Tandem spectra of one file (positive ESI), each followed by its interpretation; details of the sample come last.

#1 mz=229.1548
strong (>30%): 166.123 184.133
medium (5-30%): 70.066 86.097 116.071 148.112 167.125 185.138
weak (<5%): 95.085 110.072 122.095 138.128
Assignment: Likely formula C11H20N2O3 ([M+H]+, ion C11H21N2O3+). (p = 0.86). Elutes at 183 s.
Fragment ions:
  70.066: C4H8N+
  86.097: C5H12N+
  116.071: C5H10NO2+
  148.112: C10H14N+ (CH7NO3 lost)
  166.123: C10H16NO+ (CH5NO2 lost)
  184.133: C10H18NO2+ (CH3NO lost)

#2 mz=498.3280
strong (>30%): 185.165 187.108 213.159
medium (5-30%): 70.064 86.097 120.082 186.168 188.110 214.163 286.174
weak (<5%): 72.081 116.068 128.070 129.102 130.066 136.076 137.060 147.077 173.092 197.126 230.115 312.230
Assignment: Likely formula C24H43N5O6 ([M+H]+, ion C24H44N5O6+). (p = 0.92). Elutes at 216 s.
Fragment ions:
  70.064: C4H8N+
  72.081: C4H10N+
  86.097: C5H12N+
  173.092: C7H13N2O3+
  185.165: C10H21N2O+
  187.108: C8H15N2O3+
  213.159: C11H21N2O2+

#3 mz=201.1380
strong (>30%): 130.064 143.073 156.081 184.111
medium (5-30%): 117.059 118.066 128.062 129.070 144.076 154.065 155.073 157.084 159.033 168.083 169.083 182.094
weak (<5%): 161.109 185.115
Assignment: Likely formula C13H16N2 ([M+H]+, ion C13H17N2+). (p = 0.91). Elutes at 216 s.
Fragment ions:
  118.066: C8H8N+ (C5H9N lost)
  129.070: C10H9+ (C3H8N2 lost)
  130.064: C9H8N+ (C4H9N lost)
  143.073: C10H9N+•
  155.073: C11H9N+•
  156.081: C11H10N+ (C2H7N lost)
  184.111: C13H14N+ (NH3 lost)

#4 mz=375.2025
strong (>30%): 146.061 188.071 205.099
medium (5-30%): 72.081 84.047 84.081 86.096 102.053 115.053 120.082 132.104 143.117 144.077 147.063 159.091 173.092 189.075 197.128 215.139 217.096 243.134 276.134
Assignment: Likely formula C19H26N4O4 ([M+H]+, ion C19H27N4O4+). (p = 0.93). Elutes at 218 s.
Fragment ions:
  72.081: C4H10N+
  84.081: C5H10N+
  86.096: C5H12N+
  120.082: C8H10N+
  143.117: C7H15N2O+
  144.077: C5H10N3O2+
  159.091: C10H11N2+
  173.092: C7H13N2O3+
  188.071: C11H10NO2+
  197.128: C10H17N2O2+
  215.139: C10H19N2O3+
  217.096: C12H13N2O2+
  243.134: C11H19N2O4+
  276.134: C14H18N3O3+ (C5H9NO lost)
Chance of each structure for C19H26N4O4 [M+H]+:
  7% CC(C)CC(NC(=O)CN)C(=O)NC(Cc1c[nH]c2ccccc12)C(=O)O
  4% CCC(C)C(NC(=O)CN)C(=O)NC(Cc1c[nH]c2ccccc12)C(=O)O
  89% something else

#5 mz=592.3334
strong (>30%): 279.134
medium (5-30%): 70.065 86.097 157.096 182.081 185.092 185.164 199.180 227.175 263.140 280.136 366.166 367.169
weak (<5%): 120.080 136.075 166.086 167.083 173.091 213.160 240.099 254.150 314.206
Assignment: Likely formula C29H45N5O8 ([M+H]+, ion C29H46N5O8+). (p = 0.98). Elutes at 224 s.
Fragment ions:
  70.065: C4H8N+
  86.097: C5H12N+
  136.075: C8H10NO+
  166.086: C9H12NO2+
  182.081: C9H12NO3+
  185.092: C8H13N2O3+
  199.180: C11H23N2O+
  213.160: C11H21N2O2+
  227.175: C12H23N2O2+
  254.150: C12H20N3O3+
  263.140: C14H19N2O3+
  279.134: C14H19N2O4+
  366.166: C17H24N3O6+
Chance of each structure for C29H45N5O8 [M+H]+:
  5% CCC(C)C(N)C(=O)NC(C(=O)NC(CO)C(=O)N1CCCC1C(=O)NC(Cc1ccc(O)cc1)C(=O)O)C(C)CC (in silico)
  4% CC(C)CC(N)C(=O)NC(CC(C)C)C(=O)NC(CO)C(=O)N1CCCC1C(=O)NC(Cc1ccc(O)cc1)C(=O)O (in silico)
  3% CCC(C)C(NC(=O)C(N)CC(C)C)C(=O)NC(CO)C(=O)N1CCCC1C(=O)NC(Cc1ccc(O)cc1)C(=O)O (in silico)
  88% something else

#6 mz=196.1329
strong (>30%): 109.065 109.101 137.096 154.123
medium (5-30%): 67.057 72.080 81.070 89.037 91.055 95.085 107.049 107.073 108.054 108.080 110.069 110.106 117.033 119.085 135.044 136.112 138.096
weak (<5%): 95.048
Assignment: The ion is C11H18NO2+. (p = 1.00). Elutes at 231 s.
Fragment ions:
  72.080: C4H10N+
  81.070: C6H9+
  91.055: C7H7+
  95.085: C7H11+
  107.049: C7H7O+ (C4H11NO lost)
  109.065: C7H9O+ (C4H9NO lost)
  109.101: C8H13+ (C3H5NO2 lost)
  119.085: C9H11+ (C2H7NO2 lost)
  136.112: C9H14N+ (C2H4O2 lost)
  137.096: C9H13O+ (C2H5NO lost)
  154.123: C9H16NO+ (C2H2O lost)

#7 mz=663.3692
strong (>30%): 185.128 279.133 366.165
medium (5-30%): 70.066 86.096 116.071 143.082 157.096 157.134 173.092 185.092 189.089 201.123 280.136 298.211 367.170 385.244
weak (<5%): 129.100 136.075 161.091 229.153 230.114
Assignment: Likely formula C32H50N6O9 ([M+H]+, ion C32H51N6O9+). (p = 0.93). Elutes at 236 s.
Fragment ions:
  70.066: C4H8N+
  86.096: C5H12N+
  116.071: C5H10NO2+
  143.082: C6H11N2O2+
  157.096: C7H13N2O2+
  157.134: C8H17N2O+
  173.092: C7H13N2O3+
  185.092: C8H13N2O3+
  185.128: C9H17N2O2+
  189.089: C8H9N6+
  201.123: C9H17N2O3+
  230.114: C9H16N3O4+
  279.133: C14H19N2O4+
  366.165: C17H24N3O6+

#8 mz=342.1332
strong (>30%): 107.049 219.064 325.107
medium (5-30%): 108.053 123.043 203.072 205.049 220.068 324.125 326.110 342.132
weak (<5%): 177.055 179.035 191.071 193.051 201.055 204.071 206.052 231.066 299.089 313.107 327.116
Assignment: The ion is C19H20NO5+. (p = 0.93). Elutes at 237 s.
Fragment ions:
  107.049: C7H7O+
  123.043: C7H7O2+
  201.055: C12H9O3+
  205.049: C11H9O4+
  219.064: C12H11O4+
  231.066: C13H11O4+
  313.107: C18H17O5+ (CH3N lost)
  324.125: C19H18NO4+ (H2O lost)
  325.107: C19H17O5+ (NH3 lost)
  342.132: C19H20NO5+ (precursor)

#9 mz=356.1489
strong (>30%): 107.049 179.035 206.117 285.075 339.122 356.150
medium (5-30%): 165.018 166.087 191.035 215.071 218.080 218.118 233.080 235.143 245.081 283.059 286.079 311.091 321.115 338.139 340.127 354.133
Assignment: The ion is C20H22NO5+. (p = 1.00). Elutes at 247 s.
Fragment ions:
  107.049: C7H7O+
  165.018: C8H5O4+
  166.087: C9H12NO2+
  179.035: C9H7O4+
  191.035: C10H7O4+
  206.117: C12H16NO2+
  215.071: C13H11O3+
  218.080: C12H12NO3+
  218.118: C13H16NO2+
  245.081: C14H13O4+
  283.059: C16H11O5+ (C4H11N lost)
  285.075: C16H13O5+ (C4H9N lost)
  311.091: C18H15O5+ (C2H7N lost)
  338.139: C20H20NO4+ (H2O lost)
  339.122: C20H19O5+ (NH3 lost)
  356.150: C20H22NO5+ (precursor)

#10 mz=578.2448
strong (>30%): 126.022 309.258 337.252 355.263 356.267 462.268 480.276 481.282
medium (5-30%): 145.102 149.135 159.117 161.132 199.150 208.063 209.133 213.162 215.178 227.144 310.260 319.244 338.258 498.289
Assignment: Likely formula C26H43NO9S2 ([M+H]+, ion C26H44NO9S2+). (p = 0.91). Elutes at 272 s.
Fragment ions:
  126.022: C2H8NO3S+
  145.102: C11H13+
  159.117: C12H15+
  161.132: C12H17+
  208.063: C7H14NO4S+
  209.133: C16H17+
  227.144: C16H19O+
  309.258: C23H33+
  319.244: C21H35S+
  337.252: C24H33O+
  355.263: C24H35O2+
  462.268: C22H40NO9+
  480.276: C26H42NO5S+ (H2O4S lost)
  498.289: C26H44NO6S+ (SO3 lost)
Chance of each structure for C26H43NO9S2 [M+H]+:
  15% CC(CCC(=O)NCCS(=O)(=O)O)C1CCC2C3CCC4CC(OS(=O)(=O)O)CCC4(C)C3CC(=O)C12C (in silico)
  85% something else

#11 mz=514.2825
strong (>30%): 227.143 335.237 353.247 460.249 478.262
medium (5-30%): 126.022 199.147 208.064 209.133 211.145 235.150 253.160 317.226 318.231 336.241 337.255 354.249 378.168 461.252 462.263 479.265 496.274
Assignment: The ion is C26H44NO7S+. (p = 1.00). Elutes at 276 s.
Fragment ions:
  126.022: C2H8NO3S+
  199.147: C15H19+
  208.064: C7H14NO4S+
  209.133: C16H17+
  227.143: C16H19O+
  235.150: C18H19+
  253.160: C18H21O+
  317.226: C24H29+
  335.237: C24H31O+
  337.255: C21H37OS+
  353.247: C24H33O2+
  460.249: C23H40O7S+•
  478.262: C26H40NO5S+ (2 H2O lost)
  496.274: C26H42NO6S+ (H2O lost)

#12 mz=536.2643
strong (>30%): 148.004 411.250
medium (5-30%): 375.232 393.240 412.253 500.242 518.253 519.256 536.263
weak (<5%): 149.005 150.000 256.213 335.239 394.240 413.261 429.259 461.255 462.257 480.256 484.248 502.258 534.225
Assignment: The ion is C26H43NNaO7S+. Likely class: Steroids and steroid derivatives. (p = 0.99). Elutes at 278 s.
Fragment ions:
  148.004: C2H7NNaO3S+
  375.232: C21H36NaO2S+
  411.250: C24H36NaO4+
  518.253: C26H41NNaO6S+ (H2O lost)
  536.263: C26H43NNaO7S+ (precursor)

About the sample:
Species: Acinonyx jubatus
MS platform: maXis
Run details: method: C18 positive ESI maXis; material: feces; health: healthy; treatment: original diet (Special Beef)
Project: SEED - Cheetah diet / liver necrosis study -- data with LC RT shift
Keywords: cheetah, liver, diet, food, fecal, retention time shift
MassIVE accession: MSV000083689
